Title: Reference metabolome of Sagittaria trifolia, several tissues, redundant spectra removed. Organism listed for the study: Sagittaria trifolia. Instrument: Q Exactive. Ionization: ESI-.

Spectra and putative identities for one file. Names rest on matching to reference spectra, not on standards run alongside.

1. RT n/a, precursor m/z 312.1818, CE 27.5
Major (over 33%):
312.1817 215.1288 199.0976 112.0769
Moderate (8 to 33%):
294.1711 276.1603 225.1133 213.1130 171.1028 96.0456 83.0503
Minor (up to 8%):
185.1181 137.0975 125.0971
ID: Likely formula C16H27NO5 ([M-H]-, ion C16H26NO5-). (p = 0.94).
Peak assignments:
- m/z 312.1817 C16H26NO5- precursor
- m/z 294.1711 C16H24NO4- loss of H2O
- m/z 276.1603 C16H22NO3- loss of 2 H2O
- m/z 225.1133 C12H17O4- loss of C4H9NO
- m/z 215.1288 C11H19O4- loss of C5H7NO
- m/z 213.1130 C11H17O4- loss of C5H9NO
- m/z 199.0976 C10H15O4-
- m/z 185.1181 C10H17O3-
- m/z 171.1028 C9H15O3-
- m/z 137.0975 C9H13O-
- m/z 125.0971 C8H13O-
- m/z 112.0769 C6H10NO-
- m/z 96.0456 C5H6NO-
- m/z 83.0503 C5H7O-

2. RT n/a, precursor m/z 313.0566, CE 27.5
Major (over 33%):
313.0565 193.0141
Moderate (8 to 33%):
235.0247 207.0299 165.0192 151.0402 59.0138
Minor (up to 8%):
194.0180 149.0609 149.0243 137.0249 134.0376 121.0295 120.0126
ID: Likely formula C13H14O9 ([M-H]-, ion C13H13O9-). Likely class: Benzene and substituted derivatives. (p = 0.99).
Peak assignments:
- m/z 313.0565 C13H13O9- precursor
- m/z 235.0247 C11H7O6- loss of C2H6O3
- m/z 207.0299 C10H7O5-
- m/z 193.0141 C9H5O5-
- m/z 165.0192 C8H5O4-
- m/z 151.0402 C8H7O3-
- m/z 149.0243 C8H5O3-
- m/z 137.0249 C7H5O3-
- m/z 121.0295 C7H5O2-
- m/z 59.0138 C2H3O2-
Ranked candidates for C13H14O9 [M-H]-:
- Norbergenin, O=C1OC2C(OC(CO)C(O)C2O)c2c1cc(O)c(O)c2O 0.15
- none of these 0.85

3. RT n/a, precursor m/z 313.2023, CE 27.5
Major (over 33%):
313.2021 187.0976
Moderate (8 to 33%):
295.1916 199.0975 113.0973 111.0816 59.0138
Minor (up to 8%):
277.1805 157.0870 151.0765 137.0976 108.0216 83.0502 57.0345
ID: Composition C17H29O5-; not identified further. Likely class: Fatty Acyls. (p = 1.00).
Peak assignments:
- m/z 313.2021 C17H29O5- precursor
- m/z 295.1916 C17H27O4- loss of H2O
- m/z 277.1805 C17H25O3- loss of 2 H2O
- m/z 199.0975 C10H15O4-
- m/z 187.0976 C9H15O4-
- m/z 157.0870 C8H13O3-
- m/z 151.0765 C9H11O2-
- m/z 137.0976 C9H13O-
- m/z 113.0973 C7H13O-
- m/z 111.0816 C7H11O-
- m/z 83.0502 C5H7O-
- m/z 59.0138 C2H3O2-
- m/z 57.0345 C3H5O-

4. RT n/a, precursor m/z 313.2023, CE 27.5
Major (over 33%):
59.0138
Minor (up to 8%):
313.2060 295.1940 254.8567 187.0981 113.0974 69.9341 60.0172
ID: Likely formula C17H30O5 ([M-H]-, ion C17H29O5-). (p = 0.97).
Peak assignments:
- m/z 313.2060 C17H29O5- precursor
- m/z 59.0138 C2H3O2-

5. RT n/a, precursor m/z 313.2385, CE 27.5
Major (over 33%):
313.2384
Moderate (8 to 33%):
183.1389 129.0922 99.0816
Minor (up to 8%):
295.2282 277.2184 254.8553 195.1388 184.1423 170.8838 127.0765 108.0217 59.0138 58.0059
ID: FA 18:1;O2, C18H34O4, [M-H]- (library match).
Peak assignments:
- m/z 313.2384 C18H33O4- precursor
- m/z 295.2282 C18H31O3- loss of H2O
- m/z 277.2184 C18H29O2- loss of 2 H2O
- m/z 195.1388 C12H19O2-
- m/z 183.1389 C11H19O2-
- m/z 129.0922 C7H13O2-
- m/z 127.0765 C7H11O2-
- m/z 99.0816 C6H11O-

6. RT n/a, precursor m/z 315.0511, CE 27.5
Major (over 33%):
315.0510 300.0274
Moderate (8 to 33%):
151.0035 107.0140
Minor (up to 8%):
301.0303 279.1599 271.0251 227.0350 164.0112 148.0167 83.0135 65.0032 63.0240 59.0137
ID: Isorhamnetin, C16H12O7, [M-H]-, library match (level 2). SMILES COc1cc(-c2oc3cc(O)cc(O)c3c(=O)c2O)ccc1O Could also be Tamarixetin (COc1ccc(-c2oc3cc(O)cc(O)c3c(=O)c2O)cc1O). (Phenylpropanoids and polyketides > Flavonoids).
Peak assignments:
- m/z 315.0510 C16H11O7- precursor
- m/z 300.0274 C15H8O7-•
- m/z 227.0350 C13H7O4- loss of C3H4O3
- m/z 83.0135 C4H3O2-
- m/z 65.0032 C4HO-
- m/z 63.0240 C5H3-

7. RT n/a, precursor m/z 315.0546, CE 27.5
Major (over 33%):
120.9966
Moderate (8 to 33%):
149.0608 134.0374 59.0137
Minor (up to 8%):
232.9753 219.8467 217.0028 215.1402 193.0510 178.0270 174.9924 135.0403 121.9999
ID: Likely formula C13H16O7S ([M-H]-, ion C13H15O7S-). (p = 0.97).
Peak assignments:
- m/z 193.0510 C10H9O4-
- m/z 149.0608 C9H9O2-
- m/z 134.0374 C8H6O2-•
- m/z 120.9966 C3H5O3S-
- m/z 59.0137 C2H3O2-
Ranked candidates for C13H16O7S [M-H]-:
- COc1cc(C(CC(=O)O)SCC(O)C(=O)O)ccc1O (in silico) 0.16
- none of these 0.84

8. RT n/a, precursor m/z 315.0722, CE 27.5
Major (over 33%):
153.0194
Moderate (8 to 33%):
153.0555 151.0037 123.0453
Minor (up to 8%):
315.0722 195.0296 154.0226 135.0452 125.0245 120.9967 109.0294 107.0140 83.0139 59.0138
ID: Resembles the [M-H]- spectrum of Phloracetophenone 4'-O-glucoside (CC(=O)c1c(O)cc(OC2OC(CO)C(O)C(O)C2O)cc1O, m/z 329.0878); the precursor differs by -CH2. 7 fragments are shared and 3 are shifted. Formula C13H16O9, [M-H]-. The formula is firmer than the structure.
Peak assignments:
- m/z 315.0722 C13H15O9- precursor
- m/z 195.0296 C9H7O5-
- m/z 153.0555 C8H9O3-
- m/z 153.0194 C7H5O4-
- m/z 135.0452 C8H7O2-
- m/z 125.0245 C6H5O3-
- m/z 123.0453 C7H7O2-
- m/z 109.0294 C6H5O2-
- m/z 83.0139 C4H3O2-
- m/z 59.0138 C2H3O2-

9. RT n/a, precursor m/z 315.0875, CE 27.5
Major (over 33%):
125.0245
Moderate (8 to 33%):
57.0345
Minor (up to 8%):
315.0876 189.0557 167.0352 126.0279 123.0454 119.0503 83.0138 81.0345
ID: Likely formula C17H16O6 ([M-H]-, ion C17H15O6-). (p = 0.89).
Peak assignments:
- m/z 315.0876 C17H15O6- precursor
- m/z 125.0245 C6H5O3-
- m/z 83.0138 C4H3O2-
- m/z 57.0345 C3H5O-

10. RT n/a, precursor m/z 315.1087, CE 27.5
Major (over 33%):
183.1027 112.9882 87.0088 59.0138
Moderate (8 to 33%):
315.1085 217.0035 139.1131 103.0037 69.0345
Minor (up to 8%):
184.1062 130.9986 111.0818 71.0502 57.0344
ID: Composition C14H19O8-; not identified further. (p = 1.00).
Peak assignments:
- m/z 315.1085 C14H19O8- precursor
- m/z 183.1027 C10H15O3-
- m/z 139.1131 C9H15O-
- m/z 130.9986 C4H3O5-
- m/z 112.9882 C4HO4-
- m/z 103.0037 C3H3O4-
- m/z 87.0088 C3H3O3-
- m/z 69.0345 C4H5O-
- m/z 59.0138 C2H3O2-
- m/z 57.0344 C3H5O-

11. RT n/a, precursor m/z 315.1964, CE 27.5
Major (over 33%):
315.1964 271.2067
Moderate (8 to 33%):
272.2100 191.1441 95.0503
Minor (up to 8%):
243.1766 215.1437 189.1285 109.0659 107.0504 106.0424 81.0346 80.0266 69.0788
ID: Formula C20H28O3, ion [M-H]-. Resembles 15-deoxy-PGJ2 (CCCCCC=CC=C1C(=O)C=CC1CC=CCCCC(=O)O) but not peak for peak; possibly an isomer. Could also be CCCCC=CC=CC1=C(C=CCCCCC(=O)O)CCC1=O.
Peak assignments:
- m/z 315.1964 C20H27O3- precursor
- m/z 271.2067 C19H27O- loss of CO2
- m/z 243.1766 C17H23O- loss of C3H4O2
- m/z 215.1437 C15H19O-
- m/z 189.1285 C13H17O-
- m/z 109.0659 C7H9O-
- m/z 95.0503 C6H7O-

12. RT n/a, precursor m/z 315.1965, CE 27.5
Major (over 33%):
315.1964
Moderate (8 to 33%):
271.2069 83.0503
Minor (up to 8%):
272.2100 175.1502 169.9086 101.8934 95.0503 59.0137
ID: Likely formula C20H28O3 ([M-H]-, ion C20H27O3-). (p = 0.84).
Peak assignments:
- m/z 315.1964 C20H27O3- precursor
- m/z 271.2069 C19H27O- loss of CO2
- m/z 175.1502 C13H19-
- m/z 95.0503 C6H7O-
- m/z 83.0503 C5H7O-
- m/z 59.0137 C2H3O2-

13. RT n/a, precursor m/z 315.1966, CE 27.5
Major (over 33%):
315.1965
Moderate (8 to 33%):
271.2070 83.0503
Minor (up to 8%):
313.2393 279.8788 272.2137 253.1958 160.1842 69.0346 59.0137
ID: Likely formula C20H28O3 ([M-H]-, ion C20H27O3-). (p = 0.84).
Peak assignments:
- m/z 315.1965 C20H27O3- precursor
- m/z 271.2070 C19H27O- loss of CO2
- m/z 253.1958 C19H25- loss of CH2O3
- m/z 83.0503 C5H7O-
- m/z 69.0346 C4H5O-
- m/z 59.0137 C2H3O2-

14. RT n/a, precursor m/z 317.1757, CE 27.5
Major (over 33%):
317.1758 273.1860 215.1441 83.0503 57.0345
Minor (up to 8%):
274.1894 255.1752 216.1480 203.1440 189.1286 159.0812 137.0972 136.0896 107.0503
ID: Likely formula C19H26O4 ([M-H]-, ion C19H25O4-). (p = 0.99).
Peak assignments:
- m/z 317.1758 C19H25O4- precursor
- m/z 273.1860 C18H25O2- loss of CO2
- m/z 255.1752 C18H23O- loss of CH2O3
- m/z 215.1441 C15H19O-
- m/z 203.1440 C14H19O-
- m/z 83.0503 C5H7O-
- m/z 57.0345 C3H5O-

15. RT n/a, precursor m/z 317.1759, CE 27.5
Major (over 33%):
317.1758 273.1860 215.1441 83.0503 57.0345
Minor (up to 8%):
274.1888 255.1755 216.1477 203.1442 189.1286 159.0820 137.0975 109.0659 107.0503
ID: Likely formula C19H26O4 ([M-H]-, ion C19H25O4-). (p = 0.99).
Peak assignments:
- m/z 317.1758 C19H25O4- precursor
- m/z 273.1860 C18H25O2- loss of CO2
- m/z 255.1755 C18H23O- loss of CH2O3
- m/z 215.1441 C15H19O-
- m/z 203.1442 C14H19O-
- m/z 189.1286 C13H17O-
- m/z 137.0975 C9H13O-
- m/z 107.0503 C7H7O-
- m/z 83.0503 C5H7O-
- m/z 57.0345 C3H5O-

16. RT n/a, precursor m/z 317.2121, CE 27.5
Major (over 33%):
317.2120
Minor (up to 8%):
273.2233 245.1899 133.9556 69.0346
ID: Composition C20H29O3-; not identified further. (p = 1.00).
Peak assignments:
- m/z 317.2120 C20H29O3- precursor
- m/z 273.2233 C19H29O- loss of CO2
- m/z 69.0346 C4H5O-

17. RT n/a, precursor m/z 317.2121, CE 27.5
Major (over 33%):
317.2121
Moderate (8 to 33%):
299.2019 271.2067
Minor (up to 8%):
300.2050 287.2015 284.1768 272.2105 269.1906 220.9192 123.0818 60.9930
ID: Composition C20H29O3-; not identified further. (p = 1.00).
Peak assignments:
- m/z 317.2121 C20H29O3- precursor
- m/z 299.2019 C20H27O2- loss of H2O
- m/z 287.2015 C19H27O2- loss of CH2O
- m/z 271.2067 C19H27O- loss of CH2O2
- m/z 269.1906 C19H25O- loss of CH4O2
- m/z 123.0818 C8H11O-
- m/z 60.9930 CHO3-

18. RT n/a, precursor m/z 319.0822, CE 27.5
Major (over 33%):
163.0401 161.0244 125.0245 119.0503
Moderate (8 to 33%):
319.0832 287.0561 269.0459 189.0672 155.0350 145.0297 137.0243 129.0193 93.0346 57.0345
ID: Formula only (level 4): C16H16O7, [M-H]-.
Peak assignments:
- m/z 319.0832 C16H15O7- precursor
- m/z 287.0561 C15H11O6- loss of CH4O
- m/z 269.0459 C15H9O5- loss of CH6O2
- m/z 163.0401 C9H7O3-
- m/z 161.0244 C9H5O3-
- m/z 155.0350 C7H7O4-
- m/z 145.0297 C9H5O2-
- m/z 137.0243 C7H5O3-
- m/z 129.0193 C5H5O4-
- m/z 125.0245 C6H5O3-
- m/z 119.0503 C8H7O-
- m/z 93.0346 C6H5O-
- m/z 57.0345 C3H5O-

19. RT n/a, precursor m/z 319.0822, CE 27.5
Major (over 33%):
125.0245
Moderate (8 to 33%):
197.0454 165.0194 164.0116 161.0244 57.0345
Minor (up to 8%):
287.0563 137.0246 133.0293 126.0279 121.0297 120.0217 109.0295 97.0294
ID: Likely formula C16H16O7 ([M-H]-, ion C16H15O7-). (p = 1.00).
Peak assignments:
- m/z 287.0563 C15H11O6- loss of CH4O
- m/z 197.0454 C9H9O5-
- m/z 165.0194 C8H5O4-
- m/z 161.0244 C9H5O3-
- m/z 137.0246 C7H5O3-
- m/z 125.0245 C6H5O3-
- m/z 121.0297 C7H5O2-
- m/z 57.0345 C3H5O-
Ranked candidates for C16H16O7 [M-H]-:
- COC1(O)Cc2c(O)cc(O)cc2OC1c1ccc(O)c(O)c1 0.19
- COC1(c2ccc(O)c(O)c2)Oc2cc(O)cc(O)c2CC1O 0.17
- COC1(O)c2ccc(O)cc2OC(c2ccc(O)c(O)c2)C1O 0.04
- none of these 0.60

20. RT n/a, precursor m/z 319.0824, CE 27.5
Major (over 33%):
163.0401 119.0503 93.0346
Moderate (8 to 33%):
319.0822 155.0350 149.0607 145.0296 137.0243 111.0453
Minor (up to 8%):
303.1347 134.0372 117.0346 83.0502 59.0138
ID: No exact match. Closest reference: Dattelic acid, O=C(C=Cc1ccc(O)c(O)c1)OC1CC(C(=O)O)=CC(O)C1O ([M-H]- 335.0772), shifted by -15.9949 (-O). 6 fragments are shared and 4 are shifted. That gives C16H16O7 ([M-H]-). Suggests one oxygen fewer (a deoxy form). The formula is firmer than the structure.
Peak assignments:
- m/z 319.0822 C16H15O7- precursor
- m/z 163.0401 C9H7O3-
- m/z 155.0350 C7H7O4-
- m/z 145.0296 C9H5O2-
- m/z 137.0243 C7H5O3-
- m/z 119.0503 C8H7O-
- m/z 117.0346 C8H5O-
- m/z 111.0453 C6H7O2-
- m/z 93.0346 C6H5O-
- m/z 83.0502 C5H7O-
